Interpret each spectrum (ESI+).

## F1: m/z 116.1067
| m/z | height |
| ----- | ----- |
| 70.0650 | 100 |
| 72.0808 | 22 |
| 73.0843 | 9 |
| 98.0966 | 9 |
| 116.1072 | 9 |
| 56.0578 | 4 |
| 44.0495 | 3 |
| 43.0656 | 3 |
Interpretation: Composition C6H14NO+; not identified further. Confidence 1.00. RT 522 s. Collision energy 50.
Peak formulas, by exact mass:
116.1072 C6H14NO+ (precursor)
98.0966 C6H12N+ loss of H2O
72.0808 C4H10N+ loss of C2H4O
70.0650 C4H8N+ loss of C2H6O

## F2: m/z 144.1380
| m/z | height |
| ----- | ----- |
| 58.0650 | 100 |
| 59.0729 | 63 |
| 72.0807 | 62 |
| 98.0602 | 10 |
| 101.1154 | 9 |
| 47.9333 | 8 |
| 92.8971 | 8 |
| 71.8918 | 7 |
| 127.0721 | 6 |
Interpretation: Composition C8H18NO+; not identified further. Confidence 1.00. RT 522 s. Collision energy 50.
Peak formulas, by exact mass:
72.0807 C4H10N+ loss of C4H8O
58.0650 C3H8N+ loss of C5H10O
Possible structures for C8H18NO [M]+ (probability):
Butyro-betaine, CCCC(=O)C[N+](C)(C)C 0.07
CC(=O)C(C)C[N+](C)(C)C (in silico) 0.03
CCC(=O)C(C)[N+](C)(C)C (in silico) 0.03
something else 0.87

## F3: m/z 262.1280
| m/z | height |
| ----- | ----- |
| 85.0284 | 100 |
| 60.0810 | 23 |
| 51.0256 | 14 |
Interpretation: Composition C11H20NO6+; not identified further. Confidence 0.99. RT 499 s. Collision energy 50.
Peak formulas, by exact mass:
85.0284 C4H5O2+ loss of C7H15NO4
60.0810 C3H10N+

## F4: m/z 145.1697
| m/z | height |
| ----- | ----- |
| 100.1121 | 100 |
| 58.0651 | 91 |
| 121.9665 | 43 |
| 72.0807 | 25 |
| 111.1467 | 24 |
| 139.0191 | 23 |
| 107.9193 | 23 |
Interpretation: Ion C8H21N2+, likely [M+H]+ of C8H20N2; structure open. Likely class: Organonitrogen compounds. Confidence 0.96. RT 497 s. Collision energy 50.
Peak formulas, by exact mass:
100.1121 C6H14N+ loss of C2H7N
72.0807 C4H10N+ loss of C4H11N
58.0651 C3H8N+ loss of C5H13N
Possible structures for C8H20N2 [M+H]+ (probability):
1-N,1-N,3-N,3-N-tetramethylbutane-1,3-diamine, CC(CCN(C)C)N(C)C 0.12
1-N,3-N-diethylbutane-1,3-diamine, CCNCCC(C)NCC 0.03
something else 0.85

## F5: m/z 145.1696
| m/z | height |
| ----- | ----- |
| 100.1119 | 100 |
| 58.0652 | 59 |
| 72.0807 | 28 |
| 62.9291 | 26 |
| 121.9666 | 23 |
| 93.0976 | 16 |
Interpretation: Ion C8H21N2+, likely [M+H]+ of C8H20N2; structure open. Likely class: Organonitrogen compounds. Confidence 0.98. RT 523 s. Collision energy 50.
Peak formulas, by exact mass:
100.1119 C6H14N+ loss of C2H7N
72.0807 C4H10N+ loss of C4H11N
58.0652 C3H8N+ loss of C5H13N
Possible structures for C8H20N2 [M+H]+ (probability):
1-N,1-N,3-N,3-N-tetramethylbutane-1,3-diamine, CC(CCN(C)C)N(C)C 0.12
1-N,3-N-diethylbutane-1,3-diamine, CCNCCC(C)NCC 0.03
something else 0.85

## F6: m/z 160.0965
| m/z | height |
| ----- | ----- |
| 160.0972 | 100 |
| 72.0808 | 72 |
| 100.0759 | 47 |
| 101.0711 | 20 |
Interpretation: Composition C7H14NO3+; not identified further. Confidence 0.98. RT 496 s. Collision energy 50.
Peak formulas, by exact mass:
160.0972 C7H14NO3+ (precursor)
100.0759 C5H10NO+ loss of C2H4O2
72.0808 C4H10N+ loss of C3H4O3

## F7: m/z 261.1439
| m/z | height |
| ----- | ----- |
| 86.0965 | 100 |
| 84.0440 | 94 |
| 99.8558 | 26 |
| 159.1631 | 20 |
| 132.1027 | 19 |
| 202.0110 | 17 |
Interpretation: Ion C11H21N2O5+, likely [M+H]+ of C11H20N2O5; structure open. Likely class: Carboxylic acids and derivatives. Confidence 0.97. RT 522 s. Collision energy 50.
Peak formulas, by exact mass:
132.1027 C6H14NO2+ loss of C5H7NO3
86.0965 C5H12N+ loss of C6H9NO5
84.0440 C4H6NO+ loss of C7H15NO4
Possible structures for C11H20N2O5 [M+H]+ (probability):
gamma-Glutamylleucine, CC(C)CC(NC(=O)CCC(N)C(=O)O)C(=O)O 0.19
gamma-Glu-Ile, CCC(C)C(NC(=O)CCC(N)C(=O)O)C(=O)O 0.11
Glu-Leu, CC(C)CC(NC(=O)C(N)CCC(=O)O)C(=O)O 0.09
something else 0.61

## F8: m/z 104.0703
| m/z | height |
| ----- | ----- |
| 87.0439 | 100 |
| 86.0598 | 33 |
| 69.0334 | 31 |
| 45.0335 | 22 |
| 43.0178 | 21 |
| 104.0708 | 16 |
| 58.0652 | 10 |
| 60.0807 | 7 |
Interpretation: Neutral formula C4H9NO2 ([M+H]+); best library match gamma-Aminobutyric acid, SMILES NCCCC(=O)O. Stereochemistry is not determined. Compound class: Organic acids and derivatives > Carboxylic acids and derivatives. RT 506 s. Collision energy 50.
Peak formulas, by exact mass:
104.0708 C4H10NO2+ (precursor)
87.0439 C4H7O2+ loss of NH3
86.0598 C4H8NO+ loss of H2O
69.0334 C4H5O+ loss of H2O + NH3
58.0652 C3H8N+ loss of CH2O2
45.0335 C2H5O+ loss of C2H5NO
43.0178 C2H3O+ loss of C2H7NO

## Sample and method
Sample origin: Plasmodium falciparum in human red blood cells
Mass spectrometer: Thermo Orbitrap Exploris 240
Run details: time: 8 h; material: red blood cells; strain: PfD7-GFP; dose: 41 µM; health: infected; chromatography: HILIC; Atlantis Premier BEH Z-HILIC (100 x 2.1mm, 1.7um)
Study: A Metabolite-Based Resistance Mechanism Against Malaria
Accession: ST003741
